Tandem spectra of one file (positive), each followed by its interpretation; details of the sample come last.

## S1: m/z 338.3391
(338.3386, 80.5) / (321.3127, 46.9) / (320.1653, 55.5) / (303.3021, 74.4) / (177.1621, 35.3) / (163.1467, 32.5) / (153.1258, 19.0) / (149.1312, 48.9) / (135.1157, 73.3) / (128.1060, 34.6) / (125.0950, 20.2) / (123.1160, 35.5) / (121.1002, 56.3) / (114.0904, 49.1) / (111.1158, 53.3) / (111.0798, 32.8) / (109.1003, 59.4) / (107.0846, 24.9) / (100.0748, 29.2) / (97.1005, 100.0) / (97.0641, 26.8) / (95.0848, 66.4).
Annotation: Likely formula C22H43NO ([M+H]+, ion C22H44NO+). Likely class: Fatty Acyls. RT = 451 s.
Assigned peaks: 338.3386 C22H44NO+ precursor; 321.3127 C22H41O+ (NH3 lost); 303.3021 C22H39+ (H2O + NH3 lost); 177.1621 C13H21+ (C9H23NO lost); 163.1467 C12H19+ (C10H25NO lost); 153.1258 C10H17O+ (C12H27N lost); 149.1312 C11H17+ (C11H27NO lost); 135.1157 C10H15+; 128.1060 C7H14NO+; 125.0950 C8H13O+; 123.1160 C9H15+; 121.1002 C9H13+; 114.0904 C6H12NO+; 111.1158 C8H15+; 111.0798 C7H11O+; 109.1003 C8H13+; 107.0846 C8H11+; 100.0748 C5H10NO+; 97.1005 C7H13+; 97.0641 C6H9O+; 95.0848 C7H11+

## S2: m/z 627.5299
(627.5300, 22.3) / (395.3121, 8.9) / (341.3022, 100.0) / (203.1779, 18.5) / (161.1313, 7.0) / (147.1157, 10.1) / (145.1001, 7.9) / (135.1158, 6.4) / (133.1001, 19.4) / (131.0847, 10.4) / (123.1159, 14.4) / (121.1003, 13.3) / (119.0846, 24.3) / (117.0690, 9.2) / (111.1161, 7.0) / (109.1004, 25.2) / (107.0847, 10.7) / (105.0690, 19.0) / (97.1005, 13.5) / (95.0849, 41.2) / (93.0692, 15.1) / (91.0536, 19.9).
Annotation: Likely formula C41H72O5 ([M+H-H2O]+, ion C41H71O4+). Likely class: Glycerolipids. RT = 616 s.
Assigned peaks: 627.5300 C41H71O4+ precursor; 395.3121 C24H43O4+; 341.3022 C21H41O3+; 203.1779 C15H23+; 161.1313 C12H17+; 147.1157 C11H15+; 145.1001 C11H13+; 135.1158 C10H15+; 133.1001 C10H13+; 131.0847 C10H11+; 123.1159 C9H15+; 121.1003 C9H13+; 119.0846 C9H11+; 117.0690 C9H9+; 111.1161 C8H15+; 109.1004 C8H13+; 107.0847 C8H11+; 105.0690 C8H9+; 97.1005 C7H13+; 95.0849 C7H11+; 93.0692 C7H9+; 91.0536 C7H7+

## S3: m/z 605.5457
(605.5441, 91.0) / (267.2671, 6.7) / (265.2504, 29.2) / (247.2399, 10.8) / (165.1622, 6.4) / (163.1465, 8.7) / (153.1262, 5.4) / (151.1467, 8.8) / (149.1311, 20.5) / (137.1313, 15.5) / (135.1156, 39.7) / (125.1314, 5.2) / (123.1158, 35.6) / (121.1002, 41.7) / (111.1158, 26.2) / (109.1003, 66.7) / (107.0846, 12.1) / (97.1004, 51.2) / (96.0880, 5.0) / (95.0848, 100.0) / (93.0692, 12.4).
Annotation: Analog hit: DG 34:1 | [M+H-H2O]+ | delta +28.0313 | +C2H4. That gives C39H73O4+. Treat the relationship as a lead only. RT = 649 s.
Assigned peaks: 605.5441 C39H73O4+ precursor; 267.2671 C18H35O+; 265.2504 C18H33O+; 247.2399 C18H31+; 165.1622 C12H21+; 163.1465 C12H19+; 151.1467 C11H19+; 149.1311 C11H17+; 137.1313 C10H17+; 135.1156 C10H15+; 125.1314 C9H17+; 123.1158 C9H15+; 121.1002 C9H13+; 111.1158 C8H15+; 109.1003 C8H13+; 107.0846 C8H11+; 97.1004 C7H13+; 95.0848 C7H11+; 93.0692 C7H9+

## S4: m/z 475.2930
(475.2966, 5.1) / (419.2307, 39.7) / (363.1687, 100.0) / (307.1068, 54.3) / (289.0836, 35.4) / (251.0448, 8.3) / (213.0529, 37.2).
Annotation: Likely formula C28H43O4P ([M+H]+, ion C28H44O4P+). RT = 981 s.
Possible structures for C28H43O4P [M+H]+ (probability): bis(2,4-ditert-butylphenyl) hydrogen phosphate, CC(C)(C)c1ccc(OP(=O)(O)Oc2ccc(C(C)(C)C)cc2C(C)(C)C)c(C(C)(C)C)c1 (45%); bis(3,5-ditert-butylphenyl) hydrogen phosphate, CC(C)(C)c1cc(OP(=O)(O)Oc2cc(C(C)(C)C)cc(C(C)(C)C)c2)cc(C(C)(C)C)c1 (7%); bis(2,6-ditert-butylphenyl) hydrogen phosphate, CC(C)(C)c1cccc(C(C)(C)C)c1OP(=O)(O)Oc1c(C(C)(C)C)cccc1C(C)(C)C (6%); bis(3,5-ditert-butyl-4-hydroxyphenyl)phosphinic acid, CC(C)(C)c1cc(P(=O)(O)c2cc(C(C)(C)C)c(O)c(C(C)(C)C)c2)cc(C(C)(C)C)c1O (4%); not listed (38%)
Assigned peaks: 475.2966 C28H44O4P+ precursor; 419.2307 C24H36O4P+ (C4H8 lost); 363.1687 C20H28O4P+ (C8H16 lost); 307.1068 C16H20O4P+ (C12H24 lost); 251.0448 C12H12O4P+

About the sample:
Source: Homo sapiens
Mass spectrometer: LTQ Orbitrap Velos
Preparation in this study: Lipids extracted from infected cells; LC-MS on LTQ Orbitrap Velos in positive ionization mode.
Time: 0 h post-infection
Material: cells
Strain: 2B4
Dose: MOI 5
Treatment: mock infection
Method: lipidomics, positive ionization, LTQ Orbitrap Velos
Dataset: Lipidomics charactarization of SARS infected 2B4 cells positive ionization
Keywords: proteomics
Repository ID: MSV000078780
